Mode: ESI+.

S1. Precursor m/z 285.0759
227.106 1
242.057 16 C14H10O4+•
243.139 1
253.085 1
267.065 1
270.052 26 C15H10O5+•
270.080 1
285.075 100 C16H13O5+ precursor
Call: Ion formula C16H13O5+; adduct and structure open. (p = 1.00). RT 10.2 min.

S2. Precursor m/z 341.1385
137.059 100 C8H9O2+
161.059 14 C10H9O2+
175.075 36 C11H11O2+
187.075 25 C12H11O2+
203.085 11 C16H11+
219.080 21 C16H11O+
231.080 18 C17H11O+
247.075 13 C17H11O2+ (C3H10O3 lost)
248.083 14 C17H12O2+•
251.106 46 C17H15O2+ (C3H6O3 lost)
263.107 17
277.086 13 C18H13O3+ (C2H8O2 lost)
279.101 16 C18H15O3+ (C2H6O2 lost)
291.101 19 C19H15O3+ (CH6O2 lost)
Call: Ion formula C20H21O5+; adduct and structure open. (p = 1.00). RT 10.2 min.

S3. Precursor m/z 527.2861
86.096 14 C5H12N+
117.859 3
120.080 10 C8H10N+
166.086 6 C9H12NO2+
168.900 3
169.101 3
177.104 3
193.050 4
221.128 100 C12H17N2O2+
221.153 4 C14H21O2+
233.165 4
249.124 17
279.170 6 C15H23N2O3+
Call: Ion formula C28H39N4O6+; adduct and structure open. Likely class: Polypeptides. (p = 1.00). RT 10.2 min.

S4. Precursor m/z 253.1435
81.069 39 C6H9+
93.069 46 C7H9+
105.070 30 C8H9+
109.064 36 C7H9O+
119.085 27 C9H11+
121.064 100 C8H9O+
135.080 29 C9H11O+
147.117 58 C11H15+
157.101 34 C12H13+ (C2H8O4 lost)
171.117 37 C13H15+ (CH6O4 lost)
175.111 50 C12H15O+ (C2H6O3 lost)
189.127 35 C13H17O+ (CH2O2 + H2O lost)
199.111 48 C14H15O+ (3 H2O lost)
217.122 31 C14H17O2+ (2 H2O lost)
Call: Ion formula C14H21O4+; adduct and structure open. (p = 1.00). RT 10.2 min.

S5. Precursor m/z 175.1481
81.070 12 C6H9+ (C7H10 lost)
91.054 26 C7H7+ (C6H12 lost)
105.069 53 C8H9+ (C5H10 lost)
107.085 6 C8H11+ (C5H8 lost)
115.054 7
117.069 11 C9H9+ (C4H10 lost)
119.085 86 C9H11+ (C4H8 lost)
131.085 14 C10H11+ (C3H8 lost)
133.101 100 C10H13+ (C3H6 lost)
142.077 8
145.101 21 C11H13+ (C2H6 lost)
147.117 13 C11H15+ (C2H4 lost)
160.124 9
175.148 17 C13H19+ precursor
Call: Ion formula C13H19+; adduct and structure open. (p = 1.00). RT 10.2 min.

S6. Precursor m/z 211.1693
81.069 27 C6H9+
93.069 14 C7H9+
95.085 39 C7H11+
107.085 32 C8H11+
109.064 14 C7H9O+
109.101 100 C8H13+
119.085 22
121.101 11 C9H13+ (C4H10O2 lost)
123.080 15 C8H11O+ (C5H12O lost)
123.116 11 C9H15+ (C4H8O2 lost)
133.101 20 C10H13+ (C3H10O2 lost)
135.116 43 C10H15+ (C3H8O2 lost)
137.096 15 C9H13O+ (C4H10O lost)
151.111 17 C10H15O+ (C3H8O lost)
Call: Ion formula C13H23O2+; adduct and structure open. (p = 1.00). RT 10.2 min.

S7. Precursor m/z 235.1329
81.069 86 C6H9+
93.069 81 C7H9+
105.069 89 C8H9+
107.085 40 C8H11+
109.064 65 C7H9O+
119.085 54 C9H11+
121.064 100 C8H9O+
142.077 45 C11H10+•
143.085 79 C11H11+ (C3H8O3 lost)
145.101 41 C11H13+ (C3H6O3 lost)
147.116 64 C11H15+ (C3H4O3 lost)
157.101 78 C12H13+ (C2H6O3 lost)
171.117 58 C13H15+ (CH2O2 + H2O lost)
175.111 82 C12H15O+ (C2H4O2 lost)
Call: Ion formula C14H19O3+; adduct and structure open. (p = 1.00). RT 10.3 min.

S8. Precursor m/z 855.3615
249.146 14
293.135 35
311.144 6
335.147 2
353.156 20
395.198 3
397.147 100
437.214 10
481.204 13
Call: Not annotated. RT 10.3 min.

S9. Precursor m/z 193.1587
81.069 38 C6H9+
83.049 37 C5H7O+
93.069 33 C7H9+
95.085 75 C7H11+ (C6H10O lost)
105.069 40 C8H9+ (C5H12O lost)
107.085 64 C8H11+ (C5H10O lost)
109.064 32 C7H9O+ (C6H12 lost)
109.101 100 C8H13+ (C5H8O lost)
119.085 76 C9H11+ (C4H10O lost)
121.101 41 C9H13+ (C4H8O lost)
123.080 97 C8H11O+ (C5H10 lost)
133.101 68 C10H13+ (C3H8O lost)
135.116 60 C10H15+ (C3H6O lost)
137.096 48 C9H13O+ (C4H8 lost)
Call: Ion formula C13H21O+; adduct and structure open. (p = 1.00). RT 10.3 min.

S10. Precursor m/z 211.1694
81.069 25 C6H9+
93.069 14 C7H9+
95.085 39 C7H11+
107.085 33 C8H11+
109.064 13 C7H9O+
109.101 100 C8H13+
119.085 19
121.101 12 C9H13+ (C4H10O2 lost)
123.080 18 C8H11O+ (C5H12O lost)
123.116 10 C9H15+ (C4H8O2 lost)
133.101 20 C10H13+ (C3H10O2 lost)
135.116 45 C10H15+ (C3H8O2 lost)
137.096 12 C9H13O+ (C4H10O lost)
151.111 21 C10H15O+ (C3H8O lost)
Call: Ion formula C13H23O2+; adduct and structure open. (p = 1.00). RT 10.3 min.

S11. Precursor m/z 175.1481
81.069 9 C6H9+ (C7H10 lost)
91.054 18 C7H7+ (C6H12 lost)
93.069 5 C7H9+ (C6H10 lost)
95.085 6 C7H11+ (C6H8 lost)
105.069 41 C8H9+ (C5H10 lost)
107.085 7 C8H11+ (C5H8 lost)
117.069 7 C9H9+ (C4H10 lost)
119.085 86 C9H11+ (C4H8 lost)
131.085 13 C10H11+ (C3H8 lost)
133.101 100 C10H13+ (C3H6 lost)
145.101 22 C11H13+ (C2H6 lost)
147.116 15 C11H15+ (C2H4 lost)
160.124 9
175.148 19 C13H19+ precursor
Call: Ion formula C13H19+; adduct and structure open. (p = 1.00). RT 10.3 min.

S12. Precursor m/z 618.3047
109.101 8 C8H13+
139.111 12 C9H15O+
151.111 72 C10H15O+
155.107 7 C9H15O2+
159.117 6 C12H15+
162.021 33 C5H8NO3S+
173.116 9 C9H17O3+
177.127 12 C12H17O+
179.048 43
231.042 6
233.058 22
275.200 19 C18H27O2+
293.211 100 C18H29O3+
308.091 7
Call: C28H48N3O10S+; most likely C28H47N3O10S as [M+H]+. No structure assigned. Likely class: Carboxylic acids and derivatives. (p = 0.94). RT 10.3 min.
Structure candidates for C28H47N3O10S [M+H]+, most likely first: 0.13 CCCCCC(=O)C=CC(SCC(NC(=O)CCC(N)C(=O)O)C(=O)NCC(=O)O)C(O)CCCCCCCC(=O)O (in silico); 0.03 CCCCCC(=O)CC(SCC(NC(=O)CCC(N)C(=O)O)C(=O)NCC(=O)O)C1OC1CCCCCCCC(=O)O (in silico); 0.84 something else

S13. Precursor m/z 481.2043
127.038 5 C6H7O3+
135.116 3
153.017 3
175.148 3
193.158 4
233.151 26 C13H22NaO2+
271.042 11 C9H12NaO8+
275.162 4 C15H24NaO3+
377.193 13 C19H30NaO6+
395.204 52 C19H32NaO7+ (C3H2O3 lost)
419.203 7 C21H32NaO7+ (CH2O3 lost)
437.164 5
437.214 100 C21H34NaO8+ (CO2 lost)
481.203 38 C22H34NaO10+ precursor
Call: C22H34NaO10+; most likely C22H34O10 as [M+Na]+. No structure assigned. (p = 0.96). RT 10.3 min.
Structure candidates for C22H34O10 [M+Na]+, most likely first: 0.35 CC1=CC(=O)CC(C)(C)C1CCC(C)OC1OC(COC(=O)CC(=O)O)C(O)C(O)C1O; 0.65 something else

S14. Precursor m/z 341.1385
137.059 100 C8H9O2+
161.059 11 C10H9O2+
175.075 35 C11H11O2+
187.075 14 C12H11O2+
199.075 13 C13H11O2+
219.080 29 C16H11O+
231.081 16 C17H11O+
247.075 12 C17H11O2+ (C3H10O3 lost)
248.083 13 C17H12O2+•
251.106 47 C17H15O2+ (C3H6O3 lost)
263.106 12 C18H15O2+ (C2H6O3 lost)
277.087 11
279.102 11
291.101 11 C19H15O3+ (CH6O2 lost)
Call: Ion formula C20H21O5+; adduct and structure open. (p = 1.00). RT 10.3 min.

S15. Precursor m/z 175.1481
81.069 31 C6H9+ (C7H10 lost)
91.054 42 C7H7+ (C6H12 lost)
93.069 10 C7H9+ (C6H10 lost)
95.085 17 C7H11+ (C6H8 lost)
105.069 69 C8H9+ (C5H10 lost)
107.085 13 C8H11+ (C5H8 lost)
115.054 5
117.069 17 C9H9+ (C4H10 lost)
119.085 100 C9H11+ (C4H8 lost)
131.085 27 C10H11+ (C3H8 lost)
133.101 96 C10H13+ (C3H6 lost)
145.101 16 C11H13+ (C2H6 lost)
147.116 16 C11H15+ (C2H4 lost)
175.148 12 C13H19+ precursor
Call: Ion formula C13H19+; adduct and structure open. (p = 1.00). RT 10.4 min.

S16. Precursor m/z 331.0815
151.039 100 C8H7O3+
187.075 11 C12H11O2+
215.070 12 C13H11O3+
217.050 29 C12H9O4+
229.050 18
235.059 8 C12H11O5+ (C5H4O2 lost)
242.058 9
243.065 32 C14H11O4+ (C3H4O3 lost)
257.044 11 C14H9O5+ (C3H6O2 lost)
257.081 8
261.076 16 C14H13O5+ (C3H2O2 lost)
271.060 24 C15H11O5+ (C2H4O2 lost)
289.070 8 C15H13O6+ (C2H2O lost)
313.034 12
Call: Ion formula C17H15O7+; adduct and structure open. (p = 1.00). RT 10.4 min.

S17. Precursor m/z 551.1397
151.075 6 C9H11O2+
153.018 52 C7H5O4+
171.029 38 C7H7O5+
177.054 23 C10H9O3+
179.034 15 C9H7O4+
195.028 3
285.075 6 C16H13O5+
303.086 100 C16H15O6+
Call: C25H27O14+; most likely C25H26O14 as [M+H]+. No structure assigned. Likely class: Flavonoids. (p = 0.99). RT 10.4 min.
Structure candidates for C25H26O14 [M+H]+, most likely first: 0.19 COc1ccc(C2CC(=O)c3c(O)cc(OC4OC(COC(=O)CC(=O)O)C(O)C(O)C4O)cc3O2)cc1O (in silico); 0.81 something else

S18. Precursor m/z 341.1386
137.059 100 C8H9O2+
161.059 14 C10H9O2+
175.075 46 C11H11O2+
187.075 16 C12H11O2+
191.085 12 C15H11+
199.075 16 C13H11O2+
219.080 30 C16H11O+
231.080 17 C17H11O+
248.084 10
251.106 47 C17H15O2+ (C3H6O3 lost)
259.076 14
263.107 14
277.085 11 C18H13O3+ (C2H8O2 lost)
291.101 15 C19H15O3+ (CH6O2 lost)
Call: Ion formula C20H21O5+; adduct and structure open. (p = 1.00). RT 10.4 min.

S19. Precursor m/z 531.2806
81.069 35 C6H9+
85.028 46 C4H5O2+
85.064 28 C5H9O+
95.085 69 C7H11+
109.028 31 C6H5O2+
119.085 31 C9H11+
127.038 55 C6H7O3+
133.101 65 C10H13+
135.116 38 C10H15+
147.116 52 C11H15+
159.028 33 C6H7O5+
189.163 100 C14H21+
207.174 33 C14H23O+
229.195 50 C17H25+
Call: Ion formula C26H43O11+; adduct and structure open. (p = 0.92). RT 10.4 min.

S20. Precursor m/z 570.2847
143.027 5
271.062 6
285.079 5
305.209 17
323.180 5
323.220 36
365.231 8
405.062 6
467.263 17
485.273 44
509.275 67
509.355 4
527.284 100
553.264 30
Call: No confident match or formula. RT 10.4 min.

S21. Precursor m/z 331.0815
151.039 100 C8H7O3+
187.075 9 C12H11O2+
211.039 8 C13H7O3+
215.070 11 C13H11O3+
217.049 28 C12H9O4+
229.049 15 C13H9O4+
242.057 9
243.065 31 C14H11O4+ (C3H4O3 lost)
257.044 9 C14H9O5+ (C3H6O2 lost)
257.080 8 C15H13O4+ (C2H2O3 lost)
261.076 13 C14H13O5+ (C3H2O2 lost)
271.060 19 C15H11O5+ (C2H4O2 lost)
289.071 8
331.081 7 C17H15O7+ precursor
Call: Ion formula C17H15O7+; adduct and structure open. (p = 1.00). RT 10.5 min.

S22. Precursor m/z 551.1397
151.075 6 C9H11O2+
153.018 45 C7H5O4+
171.029 40 C7H7O5+
177.054 22 C10H9O3+
179.034 15 C9H7O4+
195.029 3
285.076 5 C16H13O5+
303.086 100 C16H15O6+
Call: C25H27O14+; most likely C25H26O14 as [M+H]+. No structure assigned. Likely class: Flavonoids. (p = 0.99). RT 10.5 min.
Structure candidates for C25H26O14 [M+H]+, most likely first: 0.19 COc1ccc(C2CC(=O)c3c(O)cc(OC4OC(COC(=O)CC(=O)O)C(O)C(O)C4O)cc3O2)cc1O (in silico); 0.81 something else

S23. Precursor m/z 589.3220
85.028 34 C4H5O2+
95.085 19 C7H11+
97.028 16 C5H5O2+
103.038 57 C4H7O3+
109.028 16 C6H5O2+
127.038 100 C6H7O3+
133.101 25 C10H13+
135.116 17 C10H15+
145.049 36 C6H9O4+
147.117 20 C11H15+
173.132 16 C13H17+
189.163 52 C14H21+
207.175 15 C14H23O+
229.195 26 C17H25+
Call: Ion formula C29H49O12+; adduct and structure open. (p = 0.97). RT 10.5 min.

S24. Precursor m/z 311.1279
137.059 59 C8H9O2+
161.059 10 C10H9O2+
187.075 19 C12H11O2+
191.085 48 C15H11+
218.073 13 C16H10O+•
219.080 80 C16H11O+ (C3H8O3 lost)
220.089 10
236.083 26 C16H12O2+•
247.075 33 C17H11O2+ (C2H8O2 lost)
251.106 100 C17H15O2+ (C2H4O2 lost)
264.077 15 C17H12O3+•
279.102 18
281.081 16
296.104 13 C18H16O4+•
Call: Ion formula C19H19O4+; adduct and structure open. (p = 1.00). RT 10.5 min.

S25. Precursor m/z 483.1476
127.000 19 C3H4NaO4+
231.135 21 C13H20NaO2+
249.145 6 C13H22NaO3+
275.125 100 C14H20NaO4+
291.157 17
293.136 38 C14H22NaO5+
335.100 3
335.146 89
353.156 12 C16H26NaO7+
379.136 62 C17H24NaO8+
395.170 4
397.147 19 C17H26NaO9+ (C3H2O3 lost)
439.157 8 C19H28NaO10+ (CO2 lost)
483.147 12 C20H28NaO12+ precursor
Call: C20H28NaO12+; most likely C20H28O12 as [M+Na]+. No structure assigned. (p = 0.98). RT 10.5 min.

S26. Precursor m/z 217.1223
81.069 82 C6H9+
105.069 41 C8H9+
109.064 49 C7H9O+
121.064 92 C8H9O+ (C6H8O lost)
129.069 38 C10H9+ (C4H8O2 lost)
135.044 49 C8H7O2+ (C6H10 lost)
142.077 47 C11H10+•
143.085 74 C11H11+ (C3H6O2 lost)
147.080 29 C10H11O+ (C4H6O lost)
156.093 68 C12H12+•
157.101 50 C12H13+ (C2H4O2 lost)
166.077 33 C13H10+•
171.117 100 C13H15+ (CH2O2 lost)
199.111 36 C14H15O+ (H2O lost)
Call: Ion formula C14H17O2+; adduct and structure open. (p = 0.99). RT 10.5 min.

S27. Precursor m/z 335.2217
109.101 11 C8H13+
119.085 12 C9H11+
121.101 27 C9H13+
147.116 17 C11H15+
161.132 11 C12H17+
175.112 15 C12H15O+
179.106 12 C11H15O2+
189.127 12 C13H17O+
201.127 11 C14H17O+
243.175 12
253.195 59 C19H25+ (CH6O4 lost)
271.205 100 C19H27O+ (CH2O2 + H2O lost)
289.216 71 C19H29O2+ (CH2O2 lost)
299.201 11
Call: C20H31O4+; most likely C20H30O4 as [M+H]+. No structure assigned. (p = 0.91). RT 10.6 min.
Structure candidates for C20H30O4 [M+H]+, most likely first: 0.11 C=CC1(C)CC(O)C2(CCC3C(C)(C(=O)O)CCCC3(C)C2=O)C1; 0.05 8alpha-8-Hydroxy-12-oxo-13-abieten-18-oic acid, CC(C)C1=CC2(O)CCC3C(C)(C(=O)O)CCCC3(C)C2CC1=O; 0.04 CC1C(=O)C23CCC4C(C)(C(=O)O)CCCC4(C)C2(O)CCC1C3; 0.80 something else

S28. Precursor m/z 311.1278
81.070 13 C6H9+
137.059 72 C8H9O2+
159.080 11 C11H11O+
187.075 15 C12H11O2+
191.085 50 C15H11+
218.072 11 C16H10O+•
219.080 100 C16H11O+ (C3H8O3 lost)
236.083 24 C16H12O2+•
247.075 30 C17H11O2+ (C2H8O2 lost)
251.106 86 C17H15O2+ (C2H4O2 lost)
264.078 19 C17H12O3+•
279.102 17
281.081 17
296.104 17 C18H16O4+•
Call: Ion formula C19H19O4+; adduct and structure open. (p = 1.00). RT 10.6 min.

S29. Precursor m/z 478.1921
93.069 14 C7H9+
109.064 9 C7H9O+
121.064 15 C8H9O+
127.075 8 C7H11O2+
135.080 11 C9H11O+
147.116 18 C11H15+
157.101 13 C12H13+
171.116 19 C13H15+
175.111 19 C12H15O+
189.127 35 C13H17O+
199.111 32 C14H15O+
207.138 29 C13H19O2+
217.122 100 C14H17O2+
235.133 94 C14H19O3+
Call: Best ion formula, uncertain: C20H32NO12+. (p = 0.73). RT 10.6 min.

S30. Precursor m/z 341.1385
137.059 100 C8H9O2+
161.059 15 C10H9O2+
175.075 46 C11H11O2+
187.075 14 C12H11O2+
199.075 15 C13H11O2+
203.085 10 C16H11+
219.080 31 C16H11O+
231.081 16
247.076 14
251.107 43
263.107 13
277.086 9
279.102 13
291.102 13
Call: Ion formula C20H21O5+; adduct and structure open. (p = 1.00). RT 10.6 min.
Structure candidates for C20H22O6 [M+H-H2O]+, most likely first: 0.10 Dehydrodiconiferyl alcohol, COc1cc(C2Oc3c(OC)cc(C=CCO)cc3C2CO)ccc1O; 0.03 COc1cc(C2Oc3cc(C=CCO)cc(OC)c3C2CO)ccc1O; 0.87 something else

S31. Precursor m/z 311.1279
95.085 11 C7H11+
125.096 9 C8H13O+
137.059 61 C8H9O2+
187.075 17 C12H11O2+
191.085 46 C15H11+
218.072 14 C16H10O+•
219.080 92 C16H11O+ (C3H8O3 lost)
236.083 21 C16H12O2+•
247.075 28 C17H11O2+ (C2H8O2 lost)
251.107 100 C17H15O2+ (C2H4O2 lost)
264.078 16 C17H12O3+•
279.102 18
281.081 16
296.105 14
Call: Ion formula C19H19O4+; adduct and structure open. (p = 1.00). RT 10.6 min.

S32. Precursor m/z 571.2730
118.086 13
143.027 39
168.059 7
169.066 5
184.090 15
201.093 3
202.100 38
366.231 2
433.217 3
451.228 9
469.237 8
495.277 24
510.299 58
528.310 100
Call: No confident match or formula. RT 10.6 min.

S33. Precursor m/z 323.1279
137.059 56 C8H9O2+
161.059 60 C10H9O2+
199.075 29 C13H11O2+
203.085 38 C16H11+
231.080 100 C17H11O+ (C3H8O3 lost)
248.083 43 C17H12O2+•
259.075 63 C18H11O2+ (C2H8O2 lost)
260.083 47 C18H12O2+•
263.106 59 C18H15O2+ (C2H4O2 lost)
276.078 56 C18H12O3+•
277.086 19
291.101 61 C19H15O3+ (CH4O lost)
292.109 16 C19H16O3+•
293.080 19 C18H13O4+ (C2H6 lost)
Call: Ion formula C20H19O4+; adduct and structure open. (p = 1.00). RT 10.7 min.

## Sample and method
Source: Sorghum bicolor
Instrument: Orbitrap Fusion
Run details: strain: accession PI29; material: root; method: HSS T3 reversed-phase LC, positive ESI, Orbitrap Fusion
Data set: Sorghum Root Metabolomics
